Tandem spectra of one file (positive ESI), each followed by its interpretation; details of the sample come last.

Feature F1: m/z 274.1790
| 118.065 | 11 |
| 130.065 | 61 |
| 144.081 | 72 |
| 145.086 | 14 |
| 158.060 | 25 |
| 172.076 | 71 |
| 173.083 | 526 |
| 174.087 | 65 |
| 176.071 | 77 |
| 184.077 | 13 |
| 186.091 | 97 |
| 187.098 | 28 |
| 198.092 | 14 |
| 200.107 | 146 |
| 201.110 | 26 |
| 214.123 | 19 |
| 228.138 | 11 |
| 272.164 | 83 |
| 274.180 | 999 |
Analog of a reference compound (CCCCCCCCCc1c(C)c(O)c2ccccc2[n+]1[O-]); mass difference -28.0313, -C2H4. (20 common, 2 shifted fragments) So [M+H]+ of C17H23NO2. Retention 589 s.
Annotated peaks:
  274.180 = precursor
  228.138 = C15H18NO+ (C2H6O lost)
  214.123 = C14H16NO+ (C3H8O lost)
  200.107 = C13H14NO+ (C4H10O lost)
  186.091 = C12H12NO+ (C5H12O lost)
  176.071 = C10H10NO2+ (C7H14 lost)
  173.083 = C11H11NO+•
  172.076 = C11H10NO+ (C6H14O lost)
  158.060 = C10H8NO+ (C7H16O lost)
  144.081 = C10H10N+ (C7H14O2 lost)
  130.065 = C9H8N+ (C8H16O2 lost)
  118.065 = C8H8N+ (C9H16O2 lost)

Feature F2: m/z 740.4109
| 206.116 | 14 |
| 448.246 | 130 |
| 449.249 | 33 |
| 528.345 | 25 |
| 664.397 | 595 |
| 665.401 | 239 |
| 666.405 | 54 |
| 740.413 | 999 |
No confident match or formula. Retention 588 s.

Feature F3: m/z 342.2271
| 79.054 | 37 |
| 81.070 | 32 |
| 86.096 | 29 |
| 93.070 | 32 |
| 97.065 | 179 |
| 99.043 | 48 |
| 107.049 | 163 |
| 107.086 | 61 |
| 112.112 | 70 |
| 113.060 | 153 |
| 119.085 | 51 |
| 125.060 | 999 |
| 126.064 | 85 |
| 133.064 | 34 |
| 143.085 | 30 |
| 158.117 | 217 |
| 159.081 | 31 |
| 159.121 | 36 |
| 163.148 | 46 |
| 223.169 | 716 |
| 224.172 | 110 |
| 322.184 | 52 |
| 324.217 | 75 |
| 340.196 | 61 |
Ion formula C18H32NO5+; adduct and structure open. Estimated probability 0.95. Retention 590 s.
Annotated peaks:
  324.217 = C18H30NO4+ (H2O lost)
  223.169 = C14H23O2+ (C4H9NO3 lost)
  163.148 = C12H19+ (C6H13NO5 lost)
  158.117 = C8H16NO2+ (C10H16O3 lost)
  125.060 = C7H9O2+
  119.085 = C9H11+
  113.060 = C6H9O2+
  112.112 = C7H14N+
  107.086 = C8H11+
  107.049 = C7H7O+
  99.043 = C5H7O2+
  97.065 = C6H9O+

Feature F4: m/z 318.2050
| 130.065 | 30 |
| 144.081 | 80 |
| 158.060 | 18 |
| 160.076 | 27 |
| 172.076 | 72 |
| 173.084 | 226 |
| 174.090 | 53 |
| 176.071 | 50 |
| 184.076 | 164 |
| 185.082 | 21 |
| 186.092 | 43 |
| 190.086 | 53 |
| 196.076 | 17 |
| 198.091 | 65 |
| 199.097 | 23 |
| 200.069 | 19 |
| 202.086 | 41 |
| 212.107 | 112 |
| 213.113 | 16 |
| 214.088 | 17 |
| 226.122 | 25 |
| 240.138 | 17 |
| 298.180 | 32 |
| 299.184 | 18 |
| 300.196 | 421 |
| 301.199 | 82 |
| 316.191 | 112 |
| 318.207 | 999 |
Level 4: C19H28NO3+. Retention 588 s.
Annotated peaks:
  318.207 = precursor
  300.196 = C19H26NO2+ (H2O lost)
  240.138 = C16H18NO+ (C3H10O2 lost)
  202.086 = C12H12NO2+ (C7H16O lost)
  190.086 = C11H12NO2+ (C8H16O lost)
  186.092 = C12H12NO+ (C7H16O2 lost)
  176.071 = C10H10NO2+ (C9H18O lost)
  173.084 = C11H11NO+•
  172.076 = C11H10NO+ (C8H18O2 lost)
  160.076 = C10H10NO+ (C9H18O2 lost)
  158.060 = C10H8NO+ (C9H20O2 lost)
  144.081 = C10H10N+ (C9H18O3 lost)
  130.065 = C9H8N+ (C10H20O3 lost)

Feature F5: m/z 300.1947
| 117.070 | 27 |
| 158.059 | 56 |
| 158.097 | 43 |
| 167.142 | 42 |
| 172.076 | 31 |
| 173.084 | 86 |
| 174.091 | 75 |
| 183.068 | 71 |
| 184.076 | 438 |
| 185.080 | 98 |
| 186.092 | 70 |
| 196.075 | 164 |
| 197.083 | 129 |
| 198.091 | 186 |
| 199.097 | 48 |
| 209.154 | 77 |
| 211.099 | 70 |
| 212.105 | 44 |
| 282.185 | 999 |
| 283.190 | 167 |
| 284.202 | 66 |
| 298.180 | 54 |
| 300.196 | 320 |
Level 4: C19H25NO2 | [M+H]+. Retention 584 s.
Annotated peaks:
  300.196 = precursor
  282.185 = C19H24NO+ (H2O lost)
  209.154 = C13H21O2+ (C6H5N lost)
  198.091 = C13H12NO+ (C6H14O lost)
  197.083 = C13H11NO+•
  184.076 = C12H10NO+ (C7H16O lost)
  174.091 = C11H12NO+ (C8H14O lost)
  167.142 = C11H19O+ (C8H7NO lost)
  158.097 = C11H12N+ (C8H14O2 lost)
  158.059 = C10H8NO+ (C9H18O lost)

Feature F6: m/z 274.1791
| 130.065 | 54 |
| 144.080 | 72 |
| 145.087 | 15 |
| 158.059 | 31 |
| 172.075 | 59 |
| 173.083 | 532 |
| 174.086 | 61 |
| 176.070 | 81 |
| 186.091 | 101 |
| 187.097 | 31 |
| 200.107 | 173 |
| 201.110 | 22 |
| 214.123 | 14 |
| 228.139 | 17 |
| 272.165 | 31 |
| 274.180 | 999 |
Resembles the [M+H]+ spectrum of a known compound (CCCCCCCCCc1c(C)c(O)c2ccccc2[n+]1[O-], m/z 302.2115); the precursor differs by -C2H4. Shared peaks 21, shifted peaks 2. Ion C17H24NO2+, neutral C17H23NO2. Retention 590 s.
Annotated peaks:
  274.180 = precursor
  214.123 = C14H16NO+ (C3H8O lost)
  200.107 = C13H14NO+ (C4H10O lost)
  186.091 = C12H12NO+ (C5H12O lost)
  176.070 = C10H10NO2+ (C7H14 lost)
  173.083 = C11H11NO+•
  172.075 = C11H10NO+ (C6H14O lost)
  158.059 = C10H8NO+ (C7H16O lost)
  144.080 = C10H10N+ (C7H14O2 lost)
  130.065 = C9H8N+ (C8H16O2 lost)

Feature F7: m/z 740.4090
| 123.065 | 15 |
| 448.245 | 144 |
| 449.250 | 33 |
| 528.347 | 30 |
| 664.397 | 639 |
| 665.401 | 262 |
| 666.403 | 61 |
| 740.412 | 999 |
Unassigned. Retention 590 s.

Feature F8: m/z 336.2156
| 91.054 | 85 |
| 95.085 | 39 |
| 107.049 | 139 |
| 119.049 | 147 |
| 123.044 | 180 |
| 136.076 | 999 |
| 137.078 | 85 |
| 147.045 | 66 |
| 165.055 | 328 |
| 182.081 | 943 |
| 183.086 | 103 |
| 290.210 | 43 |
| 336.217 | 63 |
C10:0 N-Acyl Tyrosine, C19H29NO4, [M+H]+, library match (level 2). SMILES CCCCCCCCCC(=O)NC(Cc1ccc(O)cc1)C(=O)O. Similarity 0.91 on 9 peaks. Retention 586 s.
Annotated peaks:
  336.217 = precursor
  290.210 = C18H28NO2+ (CH2O2 lost)
  182.081 = C9H12NO3+ (*NC(Cc1ccc(O)cc1)C(=O)O)
  165.055 = C9H9O3+ (*C(Cc1ccc(O)cc1)C(=O)O)
  136.076 = C8H10NO+ tyrosine immonium
  123.044 = C7H7O2+
  119.049 = C8H7O+
  95.085 = C7H11+
  91.054 = C7H7+ benzyl/tropylium

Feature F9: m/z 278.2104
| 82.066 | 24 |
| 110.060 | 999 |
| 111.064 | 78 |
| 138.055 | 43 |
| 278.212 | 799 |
Ion formula C17H28NO2+; adduct and structure open. Estimated probability 0.99. Retention 586 s.
Candidates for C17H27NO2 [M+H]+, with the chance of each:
  N-(4-hydroxyphenyl)undecanamide, CCCCCCCCCCC(=O)Nc1ccc(O)cc1: 0.15
  none of these: 0.85
Annotated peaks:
  278.212 = precursor
  138.055 = C7H8NO2+ (C10H20 lost)
  110.060 = C6H8NO+ (C11H20O lost)

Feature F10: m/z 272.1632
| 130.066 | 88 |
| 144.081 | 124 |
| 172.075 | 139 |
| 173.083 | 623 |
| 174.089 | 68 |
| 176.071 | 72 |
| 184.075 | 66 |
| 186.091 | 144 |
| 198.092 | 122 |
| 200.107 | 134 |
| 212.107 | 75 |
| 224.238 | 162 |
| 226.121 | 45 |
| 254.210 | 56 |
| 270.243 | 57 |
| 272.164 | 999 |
Level 3: C17H21NO2 | [M+H]+ | HMHQ-N-oxide:db or isomer | [n+]1([O-])c(CC=CCCCC)c(C)c(O)c2ccccc21. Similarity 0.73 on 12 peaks. Retention 588 s.
Annotated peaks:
  272.164 = precursor
  212.107 = C14H14NO+ (C3H8O lost)
  200.107 = C13H14NO+ (C4H8O lost)
  198.092 = C13H12NO+ (C4H10O lost)
  186.091 = C12H12NO+ (C5H10O lost)
  184.075 = C12H10NO+ (C5H12O lost)
  176.071 = C10H10NO2+ (C7H12 lost)
  173.083 = C11H11NO+•
  172.075 = C11H10NO+ (C6H12O lost)
  144.081 = C10H10N+ (C7H12O2 lost)
  130.066 = C9H8N+ (C8H14O2 lost)

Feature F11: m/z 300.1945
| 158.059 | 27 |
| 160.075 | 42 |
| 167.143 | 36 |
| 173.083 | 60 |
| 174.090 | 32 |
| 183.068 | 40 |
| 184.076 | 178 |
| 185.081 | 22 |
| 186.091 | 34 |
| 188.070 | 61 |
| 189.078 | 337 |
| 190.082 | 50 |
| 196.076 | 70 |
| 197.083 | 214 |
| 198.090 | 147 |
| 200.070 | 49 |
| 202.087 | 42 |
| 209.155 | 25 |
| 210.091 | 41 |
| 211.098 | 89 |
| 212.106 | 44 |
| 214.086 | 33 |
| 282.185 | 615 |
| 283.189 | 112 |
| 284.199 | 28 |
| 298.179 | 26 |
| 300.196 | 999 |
Ion formula C19H26NO2+; adduct and structure open. Estimated probability 1.00. Retention 587 s.
Annotated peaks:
  300.196 = precursor
  282.185 = C19H24NO+ (H2O lost)
  214.086 = C13H12NO2+ (C6H14 lost)
  212.106 = C14H14NO+ (C5H12O lost)
  211.098 = C14H13NO+•
  202.087 = C12H12NO2+ (C7H14 lost)
  200.070 = C12H10NO2+ (C7H16 lost)
  198.090 = C13H12NO+ (C6H14O lost)
  197.083 = C13H11NO+•
  189.078 = C11H11NO2+•
  188.070 = C11H10NO2+ (C8H16 lost)
  186.091 = C12H12NO+ (C7H14O lost)
  184.076 = C12H10NO+ (C7H16O lost)
  174.090 = C11H12NO+ (C8H14O lost)
  167.143 = C11H19O+ (C8H7NO lost)
  160.075 = C10H10NO+ (C9H16O lost)
  158.059 = C10H8NO+ (C9H18O lost)

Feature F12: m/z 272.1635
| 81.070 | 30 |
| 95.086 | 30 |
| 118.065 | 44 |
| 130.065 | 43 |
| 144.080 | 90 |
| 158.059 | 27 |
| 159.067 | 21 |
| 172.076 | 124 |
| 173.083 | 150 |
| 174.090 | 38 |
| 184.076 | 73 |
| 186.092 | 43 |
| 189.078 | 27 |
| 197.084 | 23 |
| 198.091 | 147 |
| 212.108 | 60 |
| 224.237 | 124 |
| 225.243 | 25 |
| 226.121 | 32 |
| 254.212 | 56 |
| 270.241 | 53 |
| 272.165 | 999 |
[M+H]+ of C17H21NO2. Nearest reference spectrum HMHQ-N-oxide:db, CCCCC=CCc1c(C)c(O)c2ccccc2[n+]1[O-]; the fit is partial, so an isomer is as likely. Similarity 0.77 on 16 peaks. Retention 584 s.
Annotated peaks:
  272.165 = precursor
  198.091 = C13H12NO+ (C4H10O lost)
  197.084 = C13H11NO+•
  189.078 = C11H11NO2+•
  184.076 = C12H10NO+ (C5H12O lost)
  174.090 = C11H12NO+ (C6H10O lost)
  173.083 = C11H11NO+•
  172.076 = C11H10NO+ (C6H12O lost)
  159.067 = C10H9NO+•
  158.059 = C10H8NO+ (C7H14O lost)
  144.080 = C10H10N+ (C7H12O2 lost)
  130.065 = C9H8N+ (C8H14O2 lost)
  118.065 = C8H8N+ (C9H14O2 lost)
  81.070 = C6H9+ (C11H13NO2 lost)

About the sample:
Sample origin: Burkholderia thailandensis
Instrument: impact II
Preparation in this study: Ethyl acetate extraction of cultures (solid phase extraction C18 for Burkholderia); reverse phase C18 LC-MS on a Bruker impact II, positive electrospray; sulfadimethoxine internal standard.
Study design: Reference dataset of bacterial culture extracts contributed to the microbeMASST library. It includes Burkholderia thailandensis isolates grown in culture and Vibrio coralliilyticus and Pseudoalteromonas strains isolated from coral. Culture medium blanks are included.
This injection: material: bacterial culture extract
Tags: microbeMAAST, Burkholderia, Virbrio
Accession: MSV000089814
